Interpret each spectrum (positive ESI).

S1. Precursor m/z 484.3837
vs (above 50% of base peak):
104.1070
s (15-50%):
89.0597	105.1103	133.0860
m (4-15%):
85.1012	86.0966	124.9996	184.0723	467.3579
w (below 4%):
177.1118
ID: Ion formula C24H54NO8+; adduct and structure open. Class: Organooxygen compounds. (p = 0.96). Retention 5.1 min.
Annotated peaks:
- 467.3579 = C24H51O8+ loss of NH3
- 184.0723 = C9H12O4+•
- 133.0860 = C6H13O3+
- 89.0597 = C4H9O2+
- 85.1012 = C6H13+

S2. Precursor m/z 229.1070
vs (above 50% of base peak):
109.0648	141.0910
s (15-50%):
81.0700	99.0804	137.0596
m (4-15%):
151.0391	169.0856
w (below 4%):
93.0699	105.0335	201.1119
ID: C11H17O5+; most likely C11H16O5 as [M+H]+. No structure assigned. (p = 0.71). Retention 3.5 min.
Annotated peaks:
- 169.0856 = C9H13O3+ loss of C2H4O2
- 151.0391 = C8H7O3+ loss of C3H10O2
- 141.0910 = C8H13O2+ loss of C3H4O3
- 137.0596 = C8H9O2+ loss of C3H8O3
- 109.0648 = C7H9O+
- 99.0804 = C6H11O+
- 81.0700 = C6H9+

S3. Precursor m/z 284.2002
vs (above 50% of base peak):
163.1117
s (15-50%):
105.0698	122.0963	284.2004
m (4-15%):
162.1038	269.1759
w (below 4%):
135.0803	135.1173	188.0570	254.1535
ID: C19H26NO+; most likely C19H25NO as [M+H]+. No structure assigned. (p = 0.99). Retention 3.5 min.
Annotated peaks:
- 284.2004 = precursor
- 163.1117 = C11H15O+
- 122.0963 = C8H12N+
- 105.0698 = C8H9+

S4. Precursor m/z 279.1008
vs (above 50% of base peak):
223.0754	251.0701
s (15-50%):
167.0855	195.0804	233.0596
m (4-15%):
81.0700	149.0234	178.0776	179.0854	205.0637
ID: C18H15O3+; most likely C18H14O3 as [M+H]+. No structure assigned. (p = 0.95). Retention 5.1 min.
Candidates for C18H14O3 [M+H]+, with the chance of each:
- 2-ethoxy-3-phenylnaphthalene-1,4-dione, CCOC1=C(c2ccccc2)C(=O)c2ccccc2C1=O 34%
- 2-ethoxy-6-phenylnaphthalene-1,4-dione, CCOC1=CC(=O)c2cc(-c3ccccc3)ccc2C1=O 12%
- 2-(4-ethoxyphenyl)naphthalene-1,4-dione, CCOc1ccc(C2=CC(=O)c3ccccc3C2=O)cc1 5%
- 2-ethoxy-5-phenylnaphthalene-1,4-dione, CCOC1=CC(=O)c2c(cccc2-c2ccccc2)C1=O 3%
- not listed 46%
Annotated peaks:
- 251.0701 = C16H11O3+ loss of C2H4
- 233.0596 = C16H9O2+ loss of C2H6O
- 223.0754 = C15H11O2+ loss of C3H4O
- 195.0804 = C14H11O+ loss of C4H4O2
- 179.0854 = C14H11+
- 167.0855 = C13H11+
- 149.0234 = C8H5O3+
- 81.0700 = C6H9+

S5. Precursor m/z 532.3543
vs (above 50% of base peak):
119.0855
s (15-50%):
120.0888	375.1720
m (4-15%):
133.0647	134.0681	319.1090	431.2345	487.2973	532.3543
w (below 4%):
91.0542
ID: No confident match or formula. Retention 6.5 min.

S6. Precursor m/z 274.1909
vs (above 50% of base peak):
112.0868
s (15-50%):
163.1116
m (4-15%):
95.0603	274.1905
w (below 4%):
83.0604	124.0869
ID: C16H24N3O+; most likely C16H23N3O as [M+H]+. No structure assigned. (p = 0.99). Retention 1.9 min.
Annotated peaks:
- 274.1905 = precursor
- 163.1116 = C11H15O+
- 112.0868 = C5H10N3+
- 95.0603 = C5H7N2+

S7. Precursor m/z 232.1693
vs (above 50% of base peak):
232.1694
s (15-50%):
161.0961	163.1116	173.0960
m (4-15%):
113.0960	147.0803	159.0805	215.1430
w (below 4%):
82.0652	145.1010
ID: Ion formula C15H22NO+; adduct and structure open. (p = 0.95). Retention 3.1 min.
Annotated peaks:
- 232.1694 = precursor
- 215.1430 = C15H19O+ loss of NH3
- 173.0960 = C12H13O+ loss of C3H9N
- 163.1116 = C11H15O+ loss of C4H7N
- 161.0961 = C11H13O+ loss of C4H9N
- 159.0805 = C11H11O+ loss of C4H11N
- 147.0803 = C10H11O+ loss of C5H11N
- 145.1010 = C11H13+ loss of C4H9NO
- 113.0960 = C7H13O+
- 82.0652 = C5H8N+

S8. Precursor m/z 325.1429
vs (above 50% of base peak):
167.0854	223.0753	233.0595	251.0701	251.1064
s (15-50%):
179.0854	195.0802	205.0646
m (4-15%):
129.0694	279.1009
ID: C20H21O4+; most likely C20H20O4 as [M+H]+. No structure assigned. (p = 0.97). Retention 5.2 min.
Candidates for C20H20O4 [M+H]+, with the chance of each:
- diethyl (E)-2,3-diphenylbut-2-enedioate, CCOC(=O)C(=C(C(=O)OCC)c1ccccc1)c1ccccc1 34%
- not listed 66%
Annotated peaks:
- 279.1009 = C18H15O3+ loss of C2H6O
- 251.1064 = C17H15O2+ loss of C3H6O2
- 251.0701 = C16H11O3+ loss of C4H10O
- 223.0753 = C15H11O2+
- 205.0646 = C15H9O+
- 195.0802 = C14H11O+
- 179.0854 = C14H11+
- 167.0854 = C13H11+
- 129.0694 = C10H9+

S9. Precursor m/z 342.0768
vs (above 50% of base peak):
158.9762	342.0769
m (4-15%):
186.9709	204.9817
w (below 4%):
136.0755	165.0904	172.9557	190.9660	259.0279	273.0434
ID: [M+H]+ of Propiconazole (C15H17Cl2N3O2); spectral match. CCCC1COC(Cn2cncn2)(c2ccc(Cl)cc2Cl)O1. Belongs to Benzene and substituted derivatives. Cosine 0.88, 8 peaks. Retention 4.7 min.
Annotated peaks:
- 342.0769 = precursor
- 273.0434 = C13H15Cl2O2+ (piece *CC1(c2ccc(Cl)cc2Cl)OCC(CCC)O1)
- 259.0279 = C12H13Cl2O2+ (piece *C1(c2ccc(Cl)cc2Cl)OCC(CCC)O1)
- 204.9817 = C8H7Cl2O2+
- 190.9660 = C7H5Cl2O2+
- 186.9709 = C8H5Cl2O+
- 172.9557 = C7H3Cl2O+
- 158.9762 = C7H5Cl2+

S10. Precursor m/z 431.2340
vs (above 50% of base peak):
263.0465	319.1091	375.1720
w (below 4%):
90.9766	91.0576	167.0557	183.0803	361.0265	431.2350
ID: No confident match or formula. Retention 6.1 min.

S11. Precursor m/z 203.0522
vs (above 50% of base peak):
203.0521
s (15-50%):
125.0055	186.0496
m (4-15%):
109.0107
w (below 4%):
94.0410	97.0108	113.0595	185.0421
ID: [M+H]+, C12H10OS, O=S(c1ccccc1)c1ccccc1, Diphenylsulfoxide [level 2]. Class: Benzenoids / Benzene and substituted derivatives. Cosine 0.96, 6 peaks. Retention 3.3 min.
Annotated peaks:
- 203.0521 = precursor
- 186.0496 = C12H10S+•
- 185.0421 = C12H9S+ loss of H2O
- 125.0055 = C6H5OS+ (piece *S(=O)c1ccccc1)
- 109.0107 = C6H5S+ loss of C6H6O
- 97.0108 = C5H5S+

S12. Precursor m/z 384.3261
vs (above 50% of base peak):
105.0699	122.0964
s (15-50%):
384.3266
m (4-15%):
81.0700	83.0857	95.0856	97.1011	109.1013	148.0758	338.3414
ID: C26H42NO+; most likely C26H41NO as [M+H]+. No structure assigned. Class: Fatty Acyls. (p = 0.74). Retention 6.8 min.
Annotated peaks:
- 384.3266 = precursor
- 148.0758 = C9H10NO+
- 122.0964 = C8H12N+
- 109.1013 = C8H13+
- 105.0699 = C8H9+
- 97.1011 = C7H13+
- 95.0856 = C7H11+
- 83.0857 = C6H11+
- 81.0700 = C6H9+

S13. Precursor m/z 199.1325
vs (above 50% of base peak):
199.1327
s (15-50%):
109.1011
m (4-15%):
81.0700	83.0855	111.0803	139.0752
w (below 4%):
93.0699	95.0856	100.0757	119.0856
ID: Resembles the [M+H]+ spectrum of FA 9:2 (m/z 155.1067); the precursor differs by +C2H4O. Formula C11H18O3, [M+H]+. The scaffold is a hypothesis. Retention 3.0 min.
Annotated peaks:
- 199.1327 = precursor
- 139.0752 = C8H11O2+ loss of C3H8O
- 119.0856 = C9H11+ loss of C2H8O3
- 111.0803 = C7H11O+ loss of C4H8O2
- 109.1011 = C8H13+ loss of C3H6O3
- 95.0856 = C7H11+
- 93.0699 = C7H9+
- 83.0855 = C6H11+
- 81.0700 = C6H9+

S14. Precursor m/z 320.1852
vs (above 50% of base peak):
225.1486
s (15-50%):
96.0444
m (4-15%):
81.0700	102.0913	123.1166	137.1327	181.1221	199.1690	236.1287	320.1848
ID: Ion formula C18H26NO4+; adduct and structure open. (p = 0.93). Retention 3.9 min.
Annotated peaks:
- 320.1848 = precursor
- 236.1287 = C13H18NO3+ loss of C5H8O
- 225.1486 = C13H21O3+ loss of C5H5NO
- 199.1690 = C12H23O2+
- 181.1221 = C11H17O2+
- 137.1327 = C10H17+
- 123.1166 = C9H15+
- 102.0913 = C5H12NO+
- 96.0444 = C5H6NO+
- 81.0700 = C6H9+

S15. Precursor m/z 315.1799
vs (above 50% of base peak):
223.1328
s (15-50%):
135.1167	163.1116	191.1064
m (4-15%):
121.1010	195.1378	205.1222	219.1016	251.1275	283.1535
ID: C16H27O6+; most likely C16H26O6 as [M+H]+. No structure assigned. (p = 0.97). Retention 4.8 min.
Annotated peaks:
- 283.1535 = C15H23O5+ loss of CH4O
- 251.1275 = C14H19O4+ loss of C2H8O2
- 223.1328 = C13H19O3+ loss of C3H8O3
- 219.1016 = C13H15O3+ loss of C3H12O3
- 205.1222 = C13H17O2+
- 195.1378 = C12H19O2+
- 163.1116 = C11H15O+
- 135.1167 = C10H15+
- 121.1010 = C9H13+

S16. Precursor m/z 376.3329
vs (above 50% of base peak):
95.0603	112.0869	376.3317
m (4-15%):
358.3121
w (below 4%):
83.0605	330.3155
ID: C23H42N3O+; most likely C23H41N3O as [M+H]+. No structure assigned. Class: Fatty Acyls. (p = 0.98). Retention 5.2 min.
Annotated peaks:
- 376.3317 = precursor
- 112.0869 = C5H10N3+
- 95.0603 = C5H7N2+

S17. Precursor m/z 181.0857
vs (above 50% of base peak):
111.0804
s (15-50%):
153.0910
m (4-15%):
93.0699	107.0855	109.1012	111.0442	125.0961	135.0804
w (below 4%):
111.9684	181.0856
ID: Ion formula C10H13O3+; adduct and structure open. (p = 1.00). Retention 3.1 min.
Annotated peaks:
- 181.0856 = precursor
- 153.0910 = C9H13O2+ loss of CO
- 135.0804 = C9H11O+ loss of CH2O2
- 125.0961 = C8H13O+ loss of C2O2
- 111.0804 = C7H11O+ loss of C3H2O2
- 111.0442 = C6H7O2+ loss of C4H6O
- 109.1012 = C8H13+ loss of C2O3
- 107.0855 = C8H11+ loss of C2H2O3
- 93.0699 = C7H9+ loss of C3H4O3

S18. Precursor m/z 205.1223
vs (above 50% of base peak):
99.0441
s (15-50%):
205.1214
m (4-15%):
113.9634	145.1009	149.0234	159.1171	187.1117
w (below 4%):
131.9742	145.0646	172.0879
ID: Ion formula C13H17O2+; adduct and structure open. (p = 1.00). Retention 3.9 min.
Annotated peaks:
- 205.1214 = precursor
- 187.1117 = C13H15O+ loss of H2O
- 159.1171 = C12H15+ loss of CH2O2
- 145.1009 = C11H13+ loss of C2H4O2
- 99.0441 = C5H7O2+

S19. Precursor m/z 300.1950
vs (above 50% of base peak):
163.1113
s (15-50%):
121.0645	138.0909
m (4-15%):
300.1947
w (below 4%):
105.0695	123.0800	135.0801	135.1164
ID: C19H26NO2+; most likely C19H25NO2 as [M+H]+. No structure assigned. (p = 0.89). Retention 3.0 min.
Annotated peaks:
- 300.1947 = precursor
- 163.1113 = C11H15O+
- 138.0909 = C8H12NO+
- 121.0645 = C8H9O+

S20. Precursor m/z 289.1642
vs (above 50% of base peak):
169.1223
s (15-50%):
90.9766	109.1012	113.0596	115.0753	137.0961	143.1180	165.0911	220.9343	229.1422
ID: C14H25O6+; most likely C14H24O6 as [M+H]+. No structure assigned. (p = 0.96). Retention 4.0 min.
Annotated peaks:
- 169.1223 = C10H17O2+
- 137.0961 = C9H13O+
- 115.0753 = C6H11O2+
- 113.0596 = C6H9O2+
- 109.1012 = C8H13+

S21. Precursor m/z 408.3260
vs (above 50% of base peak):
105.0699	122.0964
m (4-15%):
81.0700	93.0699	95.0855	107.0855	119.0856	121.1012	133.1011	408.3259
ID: C28H42NO+; most likely C28H41NO as [M+H]+. No structure assigned. Class: Fatty Acyls. (p = 0.96). Retention 6.8 min.
Annotated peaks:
- 408.3259 = precursor
- 133.1011 = C10H13+
- 122.0964 = C8H12N+
- 121.1012 = C9H13+
- 119.0856 = C9H11+
- 107.0855 = C8H11+
- 105.0699 = C8H9+
- 95.0855 = C7H11+
- 93.0699 = C7H9+
- 81.0700 = C6H9+

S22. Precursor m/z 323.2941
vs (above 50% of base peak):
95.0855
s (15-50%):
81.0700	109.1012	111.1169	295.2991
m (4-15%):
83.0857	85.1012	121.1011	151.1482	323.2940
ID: Ion formula C21H39O2+; adduct and structure open. (p = 1.00). Retention 6.6 min.
Annotated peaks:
- 323.2940 = precursor
- 295.2991 = C20H39O+ loss of CO
- 151.1482 = C11H19+
- 121.1011 = C9H13+
- 111.1169 = C8H15+
- 109.1012 = C8H13+
- 95.0855 = C7H11+
- 85.1012 = C6H13+
- 83.0857 = C6H11+
- 81.0700 = C6H9+

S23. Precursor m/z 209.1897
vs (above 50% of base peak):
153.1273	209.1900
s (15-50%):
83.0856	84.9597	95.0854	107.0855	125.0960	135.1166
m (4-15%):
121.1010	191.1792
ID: Ion formula C14H25O+; adduct and structure open. (p = 1.00). Retention 4.3 min.
Annotated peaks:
- 209.1900 = precursor
- 191.1792 = C14H23+ loss of H2O
- 153.1273 = C10H17O+ loss of C4H8
- 135.1166 = C10H15+ loss of C4H10O
- 125.0960 = C8H13O+ loss of C6H12
- 121.1010 = C9H13+ loss of C5H12O
- 107.0855 = C8H11+
- 95.0854 = C7H11+
- 83.0856 = C6H11+

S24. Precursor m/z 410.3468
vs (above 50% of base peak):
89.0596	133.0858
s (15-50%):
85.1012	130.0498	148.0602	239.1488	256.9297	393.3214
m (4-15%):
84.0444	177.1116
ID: Ion formula C21H48NO6+; adduct and structure open. Class: Organooxygen compounds. (p = 0.99). Retention 5.5 min.
Annotated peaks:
- 393.3214 = C21H45O6+ loss of NH3
- 239.1488 = C10H23O6+
- 85.1012 = C6H13+

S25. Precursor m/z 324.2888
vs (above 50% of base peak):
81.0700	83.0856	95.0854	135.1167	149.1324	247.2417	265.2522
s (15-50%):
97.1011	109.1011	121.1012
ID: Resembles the [M+H]+ spectrum of FA 18:1 amide (m/z 282.2791); the precursor differs by +C2H2O. Formula C20H37NO2, [M+H]+. Treat the relationship as a lead only. Retention 5.7 min.
Annotated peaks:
- 265.2522 = C18H33O+ loss of C2H5NO
- 247.2417 = C18H31+ loss of C2H7NO2
- 149.1324 = C11H17+
- 135.1167 = C10H15+
- 121.1012 = C9H13+
- 109.1011 = C8H13+
- 97.1011 = C7H13+
- 95.0854 = C7H11+
- 83.0856 = C6H11+
- 81.0700 = C6H9+

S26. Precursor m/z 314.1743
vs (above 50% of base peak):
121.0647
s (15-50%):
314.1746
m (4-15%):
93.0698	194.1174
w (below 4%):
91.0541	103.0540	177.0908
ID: Ion formula C19H24NO3+; adduct and structure open. (p = 0.99). Retention 2.7 min.
Annotated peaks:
- 314.1746 = precursor
- 194.1174 = C11H16NO2+
- 121.0647 = C8H9O+
- 93.0698 = C7H9+

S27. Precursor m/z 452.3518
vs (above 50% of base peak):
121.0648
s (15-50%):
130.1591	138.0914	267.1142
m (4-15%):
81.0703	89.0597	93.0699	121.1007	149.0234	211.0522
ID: C30H46NO2+; most likely C30H45NO2 as [M+H]+. No structure assigned. Class: Phenols. (p = 0.92). Retention 6.5 min.
Annotated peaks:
- 138.0914 = C8H12NO+
- 130.1591 = C8H20N+
- 121.1007 = C9H13+
- 121.0648 = C8H9O+
- 93.0699 = C7H9+
- 81.0703 = C6H9+

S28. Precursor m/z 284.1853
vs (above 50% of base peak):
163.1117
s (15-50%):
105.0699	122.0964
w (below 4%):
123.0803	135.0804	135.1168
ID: Tentative composition C15H26NO4+. (p = 0.73). Retention 3.5 min.
Annotated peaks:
- 163.1117 = C11H15O+
- 105.0699 = C8H9+

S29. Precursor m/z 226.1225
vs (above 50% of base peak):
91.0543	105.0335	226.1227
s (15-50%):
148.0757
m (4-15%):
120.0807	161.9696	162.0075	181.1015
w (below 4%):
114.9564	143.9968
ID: C15H16NO+; most likely C15H15NO as [M+H]+. No structure assigned. Class: Benzene and substituted derivatives. (p = 0.99). Retention 4.0 min.
Candidates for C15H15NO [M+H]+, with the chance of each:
- N-benzyl-N-methylbenzamide, CN(Cc1ccccc1)C(=O)c1ccccc1 24%
- not listed 76%
Annotated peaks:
- 226.1227 = precursor
- 181.1015 = C14H13+ loss of CH3NO
- 148.0757 = C9H10NO+ loss of C6H6
- 120.0807 = C8H10N+
- 105.0335 = C7H5O+
- 91.0543 = C7H7+

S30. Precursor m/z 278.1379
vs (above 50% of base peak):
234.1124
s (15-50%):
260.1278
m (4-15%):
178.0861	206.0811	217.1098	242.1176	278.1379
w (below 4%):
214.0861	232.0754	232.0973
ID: C15H20NO4+; most likely C15H19NO4 as [M+H]+. No structure assigned. (p = 0.84). Retention 5.2 min.
Annotated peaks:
- 278.1379 = precursor
- 260.1278 = C15H18NO3+ loss of H2O
- 242.1176 = C15H16NO2+ loss of 2 H2O
- 234.1124 = C13H16NO3+ loss of C2H4O
- 206.0811 = C11H12NO3+ loss of C4H8O
- 178.0861 = C10H12NO2+

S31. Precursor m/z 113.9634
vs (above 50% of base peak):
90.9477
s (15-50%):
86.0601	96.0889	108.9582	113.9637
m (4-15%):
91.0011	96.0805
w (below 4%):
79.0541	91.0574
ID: No confident match or formula. Retention 4.3 min.

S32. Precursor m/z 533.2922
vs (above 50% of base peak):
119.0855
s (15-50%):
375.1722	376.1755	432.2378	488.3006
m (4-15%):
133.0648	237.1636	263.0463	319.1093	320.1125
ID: Unknown. Retention 6.4 min.

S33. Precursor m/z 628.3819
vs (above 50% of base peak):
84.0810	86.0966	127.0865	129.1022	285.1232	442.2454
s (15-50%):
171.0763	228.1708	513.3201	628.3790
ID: C32H50N7O6+; most likely C32H49N7O6 as [M+H]+. No structure assigned. Class: Polypeptides. (p = 0.93). Retention 2.2 min.
Annotated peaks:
- 628.3790 = precursor
- 442.2454 = C23H32N5O4+
- 285.1232 = C16H17N2O3+
- 228.1708 = C11H22N3O2+
- 171.0763 = C7H11N2O3+
- 129.1022 = C6H13N2O+
- 127.0865 = C6H11N2O+
- 86.0966 = C5H12N+
- 84.0810 = C5H10N+

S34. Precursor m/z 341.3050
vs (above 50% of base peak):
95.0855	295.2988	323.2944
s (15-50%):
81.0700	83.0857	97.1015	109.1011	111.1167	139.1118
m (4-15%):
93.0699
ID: Ion formula C21H41O3+; adduct and structure open. Class: Fatty Acyls. (p = 1.00). Retention 6.7 min.
Annotated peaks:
- 323.2944 = C21H39O2+ loss of H2O
- 295.2988 = C20H39O+ loss of CH2O2
- 139.1118 = C9H15O+
- 111.1167 = C8H15+
- 109.1011 = C8H13+
- 97.1015 = C7H13+
- 95.0855 = C7H11+
- 93.0699 = C7H9+
- 83.0857 = C6H11+
- 81.0700 = C6H9+

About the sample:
Organism or sample type: Homo sapiens
MS platform: Q Exactive
Preparation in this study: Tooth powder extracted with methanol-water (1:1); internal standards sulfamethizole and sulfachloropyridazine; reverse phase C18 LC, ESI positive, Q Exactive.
Material: tooth powder
Clinical group: no disease reported
Method: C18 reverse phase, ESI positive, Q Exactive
Extract: methanol-water (1:1)
Dataset: phase2 1000 teeth
Tags: Teeth, Stains
Repository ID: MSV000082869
